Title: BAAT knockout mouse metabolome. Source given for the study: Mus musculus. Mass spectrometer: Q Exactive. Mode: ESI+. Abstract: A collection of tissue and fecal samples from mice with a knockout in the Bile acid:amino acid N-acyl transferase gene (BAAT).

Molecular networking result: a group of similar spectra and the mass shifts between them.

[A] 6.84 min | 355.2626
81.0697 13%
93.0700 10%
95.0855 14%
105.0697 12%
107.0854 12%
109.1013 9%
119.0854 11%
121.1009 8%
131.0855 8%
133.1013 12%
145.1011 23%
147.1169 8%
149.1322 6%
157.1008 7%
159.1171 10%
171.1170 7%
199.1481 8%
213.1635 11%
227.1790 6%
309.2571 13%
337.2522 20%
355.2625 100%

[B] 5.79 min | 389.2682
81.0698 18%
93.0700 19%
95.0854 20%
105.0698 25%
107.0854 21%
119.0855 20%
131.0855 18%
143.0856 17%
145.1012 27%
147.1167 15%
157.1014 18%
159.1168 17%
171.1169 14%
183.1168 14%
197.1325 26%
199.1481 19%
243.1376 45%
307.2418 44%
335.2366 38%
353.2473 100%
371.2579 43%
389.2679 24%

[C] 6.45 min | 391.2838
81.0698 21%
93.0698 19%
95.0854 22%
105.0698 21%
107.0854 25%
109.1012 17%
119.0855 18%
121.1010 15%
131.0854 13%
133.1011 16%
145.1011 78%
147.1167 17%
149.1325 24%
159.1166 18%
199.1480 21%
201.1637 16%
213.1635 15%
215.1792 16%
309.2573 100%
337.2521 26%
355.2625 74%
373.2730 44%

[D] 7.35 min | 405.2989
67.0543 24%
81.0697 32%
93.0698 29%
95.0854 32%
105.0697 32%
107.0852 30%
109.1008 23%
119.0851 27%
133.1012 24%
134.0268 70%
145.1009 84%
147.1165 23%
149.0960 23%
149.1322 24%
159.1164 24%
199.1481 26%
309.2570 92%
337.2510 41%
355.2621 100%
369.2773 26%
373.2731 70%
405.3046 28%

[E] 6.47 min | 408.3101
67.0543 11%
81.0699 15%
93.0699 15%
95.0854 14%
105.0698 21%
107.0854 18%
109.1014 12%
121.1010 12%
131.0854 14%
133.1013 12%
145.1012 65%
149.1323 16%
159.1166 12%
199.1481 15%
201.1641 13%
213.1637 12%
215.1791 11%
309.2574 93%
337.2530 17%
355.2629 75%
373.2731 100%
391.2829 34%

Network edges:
E vs C: delta m/z 17.0263, +H3N
D vs C: delta m/z 14.0151, +CH2
C vs B: delta m/z 2.0156, +H2
C vs A: delta m/z 36.0212, +H4O2

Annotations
C: 12-Ketolithocholic acid, C24H38O4, [M+H]+, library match (level 2). SMILES CC(CCC(=O)O)C1CCC2C3CCC4CC(O)CCC4(C)C3CC(=O)C12C
E: [M+NH4]+ of 12-Ketolithocholic acid (C24H38O4); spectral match. CC(CCC(=O)O)C1CCC2C3CCC4CC(O)CCC4(C)C3CC(=O)C12C
D: C25H40O4, [M+H]+: methyl (3alpha)-3-hydroxy-12-oxocholan-24-oate or an isomer (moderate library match). COC(=O)CCC(C)C1CCC2C3CCC4CC(O)CCC4(C)C3CC(=O)C12C
B: Composition C24H37O4+; not identified further.
A: Composition C24H35O2+; not identified further. May be an in-source fragment.
